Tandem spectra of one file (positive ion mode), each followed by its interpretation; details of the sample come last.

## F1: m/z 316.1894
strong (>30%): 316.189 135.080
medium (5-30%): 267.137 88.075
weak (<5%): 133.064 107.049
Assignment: Ion C19H26NO3+, likely [M+H]+ of C19H25NO3; structure open. Class: Benzene and substituted derivatives. Retention time: 6.1 min.
Fragment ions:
- m/z 88.075 C4H10NO+
- m/z 107.049 C7H7O+
- m/z 135.080 C9H11O+
- m/z 267.137 C18H19O2+ (loss of CH7NO)
- m/z 316.189 C19H26NO3+ (precursor)
Ranked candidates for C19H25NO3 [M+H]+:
- CNCC(O)COc1ccc(C(C)(C)c2ccc(O)cc2)cc1 (in silico), p=21%
- other, p=79%

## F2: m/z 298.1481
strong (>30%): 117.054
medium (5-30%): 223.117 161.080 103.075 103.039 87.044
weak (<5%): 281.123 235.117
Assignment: The ion is C11H24NO8+. Class: Carboxylic acids and derivatives. Retention time: 3.4 min.
Fragment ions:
- m/z 87.044 C4H7O2+
- m/z 103.039 C4H7O3+
- m/z 103.075 C5H11O2+
- m/z 117.054 C5H9O3+
- m/z 161.080 C7H13O4+
- m/z 223.117 C9H19O6+ (loss of C2H5NO2)
- m/z 235.117 C10H19O6+ (loss of CH5NO2)
- m/z 281.123 C11H21O8+ (loss of NH3)

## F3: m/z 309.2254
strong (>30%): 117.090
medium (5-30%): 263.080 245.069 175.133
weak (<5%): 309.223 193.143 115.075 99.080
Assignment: Ion C15H33O6+, likely [M+H]+ of C15H32O6; structure open. Class: Organooxygen compounds. Retention time: 5.3 min.
Fragment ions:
- m/z 117.090 C6H13O2+
- m/z 175.133 C9H19O3+
- m/z 309.223 C15H33O6+ (precursor)
Ranked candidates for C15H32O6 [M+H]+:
- PPG (5), CC(O)COC(C)COC(C)COC(C)COC(C)CO, p=20%
- OCCCOCCCOCCCOCCCOCCCO, p=10%
- CC(O)COCC(C)OC(C)COCC(C)OC(C)CO, p=8%
- CC(O)COC(C)COCC(C)OCC(C)OCC(C)O, p=5%
- CC(O)COCC(C)OCC(C)OCC(C)OCC(C)O (in silico), p=3%
- other, p=54%

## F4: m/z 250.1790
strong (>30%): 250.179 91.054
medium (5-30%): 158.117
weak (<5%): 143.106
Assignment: Ion C15H24NO2+, likely [M]+ of C15H24NO2; structure open. Class: Benzene and substituted derivatives. Retention time: 3.6 min.
Fragment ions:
- m/z 91.054 C7H7+
- m/z 158.117 C8H16NO2+ (loss of C7H8)
- m/z 250.179 C15H24NO2+ (precursor)
Ranked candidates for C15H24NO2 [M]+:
- C[N+](C)(CCCCCC(=O)O)Cc1ccccc1 (in silico), p=23%
- other, p=77%

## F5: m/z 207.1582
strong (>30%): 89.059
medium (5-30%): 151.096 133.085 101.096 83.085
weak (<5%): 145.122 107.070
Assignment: The ion is C10H23O4+. Class: Organooxygen compounds. Retention time: 5.2 min.
Fragment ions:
- m/z 83.085 C6H11+
- m/z 89.059 C4H9O2+
- m/z 101.096 C6H13O+
- m/z 133.085 C6H13O3+ (loss of C4H10O)
- m/z 145.122 C8H17O2+ (loss of C2H6O2)
- m/z 151.096 C6H15O4+ (loss of C4H8)

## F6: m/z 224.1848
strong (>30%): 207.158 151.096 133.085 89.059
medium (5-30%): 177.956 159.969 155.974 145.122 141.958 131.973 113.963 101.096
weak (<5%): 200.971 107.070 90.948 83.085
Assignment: Best structure, with high confidence: Triethylene glycol monobutyl ether, CCCCOCCOCCOCCO (C10H22O4, [M+NH4]+). Class: Organooxygen compounds. Retention time: 5.2 min.
Fragment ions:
- m/z 83.085 C6H11+
- m/z 89.059 C4H9O2+ (piece *CCOCCO)
- m/z 101.096 C6H13O+ (piece *CCOCCCC)
- m/z 107.070 C4H11O3+ (piece *OCCOCCO)
- m/z 145.122 C8H17O2+ (piece *CCOCCOCCCC)
- m/z 151.096 C6H15O4+ (piece *OCCOCCOCCO)
- m/z 207.158 C10H23O4+ (loss of NH3)
Ranked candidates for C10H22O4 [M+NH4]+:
- Triethylene glycol monobutyl ether, CCCCOCCOCCOCCO, p=99%
- other, p=1%

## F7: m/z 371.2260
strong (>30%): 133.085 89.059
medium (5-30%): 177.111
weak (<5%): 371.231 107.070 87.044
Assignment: The ion is C16H35O9+. Class: Organooxygen compounds. Retention time: 3.5 min.
Fragment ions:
- m/z 89.059 C4H9O2+
- m/z 133.085 C6H13O3+
- m/z 177.111 C8H17O4+

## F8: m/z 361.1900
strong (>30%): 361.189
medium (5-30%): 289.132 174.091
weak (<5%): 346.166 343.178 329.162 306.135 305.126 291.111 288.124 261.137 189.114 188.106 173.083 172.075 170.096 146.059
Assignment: The ion is C23H25N2O2+. Class: Indoles and derivatives. Retention time: 5.4 min.
Fragment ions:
- m/z 146.059 C9H8NO+
- m/z 172.075 C11H10NO+
- m/z 174.091 C11H12NO+
- m/z 188.106 C12H14NO+
- m/z 189.114 C12H15NO+•
- m/z 289.132 C19H17N2O+ (loss of C4H8O)
- m/z 291.111 C18H15N2O2+ (loss of C5H10)
- m/z 305.126 C19H17N2O2+ (loss of C4H8)
- m/z 306.135 C19H18N2O2+•
- m/z 361.189 C23H25N2O2+ (precursor)

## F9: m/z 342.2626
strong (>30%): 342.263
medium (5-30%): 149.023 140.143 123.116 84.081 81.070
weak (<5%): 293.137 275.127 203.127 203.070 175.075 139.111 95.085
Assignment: The ion is C19H36NO4+. Class: Fatty Acyls. Retention time: 6.3 min.
Fragment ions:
- m/z 81.070 C6H9+
- m/z 84.081 C5H10N+
- m/z 95.085 C7H11+
- m/z 123.116 C9H15+
- m/z 140.143 C9H18N+
- m/z 175.075 C11H11O2+
- m/z 203.127 C10H19O4+
- m/z 342.263 C19H36NO4+ (precursor)

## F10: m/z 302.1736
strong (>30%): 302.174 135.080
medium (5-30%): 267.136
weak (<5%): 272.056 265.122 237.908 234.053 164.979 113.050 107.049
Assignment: The ion is C18H24NO3+. Class: Benzene and substituted derivatives. Retention time: 6.0 min.
Fragment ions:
- m/z 135.080 C9H11O+
- m/z 302.174 C18H24NO3+ (precursor)

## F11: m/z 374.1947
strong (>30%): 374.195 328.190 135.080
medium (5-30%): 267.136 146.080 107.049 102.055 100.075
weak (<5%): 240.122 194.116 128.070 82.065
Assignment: Ion C21H28NO5+, likely [M+H]+ of C21H27NO5; structure open. Class: Benzene and substituted derivatives. Retention time: 6.1 min.
Fragment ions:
- m/z 100.075 C5H10NO+
- m/z 102.055 C4H8NO2+
- m/z 107.049 C7H7O+
- m/z 128.070 C6H10NO2+
- m/z 135.080 C9H11O+
- m/z 146.080 C6H12NO3+
- m/z 267.136 C18H19O2+
- m/z 328.190 C20H26NO3+ (loss of CH2O2)
- m/z 374.195 C21H28NO5+ (precursor)
Ranked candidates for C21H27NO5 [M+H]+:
- CC(NCC(O)COc1ccc(C(C)(C)c2ccc(O)cc2)cc1)C(=O)O (in silico), p=13%
- other, p=87%

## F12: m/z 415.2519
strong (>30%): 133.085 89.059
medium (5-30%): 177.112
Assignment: Best structure, with high confidence: Nonaethylene glycol, OCCOCCOCCOCCOCCOCCOCCOCCOCCO (C18H38O10, [M+H]+). Class: Organooxygen compounds. Retention time: 3.8 min.
Fragment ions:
- m/z 89.059 C4H9O2+ (piece *CCOCCO)
- m/z 133.085 C6H13O3+ (piece *CCOCCOCCO)
- m/z 177.112 C8H17O4+ (piece *CCOCCOCCOCCO)
Ranked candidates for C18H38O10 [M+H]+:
- Nonaethylene glycol, OCCOCCOCCOCCOCCOCCOCCOCCOCCO, p=92%
- other, p=8%

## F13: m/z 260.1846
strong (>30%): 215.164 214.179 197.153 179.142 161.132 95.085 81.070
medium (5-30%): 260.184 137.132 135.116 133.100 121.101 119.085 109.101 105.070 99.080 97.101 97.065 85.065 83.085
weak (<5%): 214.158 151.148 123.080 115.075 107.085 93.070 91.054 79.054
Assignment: The ion is C13H26NO4+. Retention time: 6.0 min.
Fragment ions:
- m/z 81.070 C6H9+
- m/z 83.085 C6H11+
- m/z 85.065 C5H9O+
- m/z 95.085 C7H11+
- m/z 97.065 C6H9O+
- m/z 97.101 C7H13+
- m/z 99.080 C6H11O+
- m/z 105.070 C8H9+
- m/z 109.101 C8H13+
- m/z 119.085 C9H11+
- m/z 121.101 C9H13+
- m/z 133.100 C10H13+
- m/z 135.116 C10H15+
- m/z 137.132 C10H17+
- m/z 161.132 C12H17+ (loss of CH9NO4)
- m/z 179.142 C12H19O+ (loss of CH7NO3)
- m/z 197.153 C12H21O2+ (loss of CH5NO2)
- m/z 214.179 C12H24NO2+ (loss of CH2O2)
- m/z 215.164 C12H23O3+ (loss of CH3NO)
- m/z 260.184 C13H26NO4+ (precursor)

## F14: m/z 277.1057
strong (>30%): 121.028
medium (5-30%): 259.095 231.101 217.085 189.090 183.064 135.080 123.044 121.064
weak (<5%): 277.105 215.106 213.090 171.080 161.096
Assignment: Ion C15H17O5+, likely [M+H]+ of C15H16O5; structure open. Retention time: 5.8 min.
Fragment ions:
- m/z 121.028 C7H5O2+
- m/z 121.064 C8H9O+
- m/z 123.044 C7H7O2+
- m/z 135.080 C9H11O+
- m/z 171.080 C12H11O+
- m/z 183.064 C9H11O4+ (loss of C6H6O)
- m/z 189.090 C12H13O2+ (loss of C3H4O3)
- m/z 213.090 C14H13O2+ (loss of CH2O2 + H2O)
- m/z 215.106 C14H15O2+ (loss of CH2O3)
- m/z 217.085 C13H13O3+ (loss of C2H4O2)
- m/z 231.101 C14H15O3+ (loss of CH2O2)
- m/z 259.095 C15H15O4+ (loss of H2O)
- m/z 277.105 C15H17O5+ (precursor)

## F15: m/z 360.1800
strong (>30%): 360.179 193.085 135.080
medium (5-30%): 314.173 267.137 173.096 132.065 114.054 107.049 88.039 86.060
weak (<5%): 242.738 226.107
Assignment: Ion C20H26NO5+, likely [M+H]+ of C20H25NO5; structure open. Class: Benzene and substituted derivatives. Retention time: 6.1 min.
Fragment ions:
- m/z 86.060 C4H8NO+
- m/z 88.039 C3H6NO2+
- m/z 107.049 C7H7O+
- m/z 114.054 C5H8NO2+
- m/z 132.065 C5H10NO3+
- m/z 135.080 C9H11O+
- m/z 173.096 C12H13O+
- m/z 193.085 C11H13O3+
- m/z 267.137 C18H19O2+ (loss of C2H7NO3)
- m/z 314.173 C19H24NO3+ (loss of CH2O2)
- m/z 360.179 C20H26NO5+ (precursor)
Ranked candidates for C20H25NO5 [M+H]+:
- CC(C)(c1ccc(O)cc1)c1ccc(OCC(O)CNCC(=O)O)cc1 (in silico), p=16%
- other, p=84%

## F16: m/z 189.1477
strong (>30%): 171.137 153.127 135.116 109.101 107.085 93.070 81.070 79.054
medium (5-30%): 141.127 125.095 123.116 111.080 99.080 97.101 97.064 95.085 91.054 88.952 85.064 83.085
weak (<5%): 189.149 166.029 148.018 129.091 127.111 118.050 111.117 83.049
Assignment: Ion C10H21O3+, likely [M+H]+ of C10H20O3; structure open. Retention time: 3.4 min.
Fragment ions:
- m/z 79.054 C6H7+
- m/z 81.070 C6H9+
- m/z 83.085 C6H11+
- m/z 85.064 C5H9O+
- m/z 91.054 C7H7+ (loss of C3H14O3)
- m/z 93.070 C7H9+ (loss of C3H12O3)
- m/z 95.085 C7H11+ (loss of C3H10O3)
- m/z 97.064 C6H9O+ (loss of C4H12O2)
- m/z 97.101 C7H13+ (loss of C3H8O3)
- m/z 99.080 C6H11O+ (loss of C4H10O2)
- m/z 107.085 C8H11+ (loss of C2H10O3)
- m/z 109.101 C8H13+ (loss of C2H8O3)
- m/z 111.080 C7H11O+ (loss of C3H10O2)
- m/z 123.116 C9H15+ (loss of CH6O3)
- m/z 125.095 C8H13O+ (loss of C2H8O2)
- m/z 135.116 C10H15+ (loss of 3 H2O)
- m/z 141.127 C9H17O+ (loss of CH4O2)
- m/z 153.127 C10H17O+ (loss of 2 H2O)
- m/z 171.137 C10H19O2+ (loss of H2O)
- m/z 189.149 C10H21O3+ (precursor)

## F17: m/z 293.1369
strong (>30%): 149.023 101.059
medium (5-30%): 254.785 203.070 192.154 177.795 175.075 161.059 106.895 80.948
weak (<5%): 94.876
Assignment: The ion is C16H21O5+. Retention time: 6.3 min.
Fragment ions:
- m/z 101.059 C5H9O2+
- m/z 149.023 C8H5O3+
- m/z 161.059 C10H9O2+
- m/z 175.075 C11H11O2+
- m/z 203.070 C12H11O3+ (loss of C4H10O2)

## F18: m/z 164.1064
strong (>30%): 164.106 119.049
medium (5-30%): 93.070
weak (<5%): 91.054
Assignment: The ion is C10H14NO+. Class: Benzene and substituted derivatives. Retention time: 5.8 min.
Fragment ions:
- m/z 93.070 C7H9+ (loss of C3H5NO)
- m/z 119.049 C8H7O+ (loss of C2H7N)
- m/z 164.106 C10H14NO+ (precursor)

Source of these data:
Source given for the study: environmental samples
Acquired on: Q Exactive
Study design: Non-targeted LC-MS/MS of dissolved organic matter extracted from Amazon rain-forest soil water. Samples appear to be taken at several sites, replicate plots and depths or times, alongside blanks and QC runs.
Sample: material: soil dissolved organic matter; method: C18 reverse phase, positive mode, Q Exactive; extract: solid phase extraction (PPL), methanol
Study: Soil DOM
MassIVE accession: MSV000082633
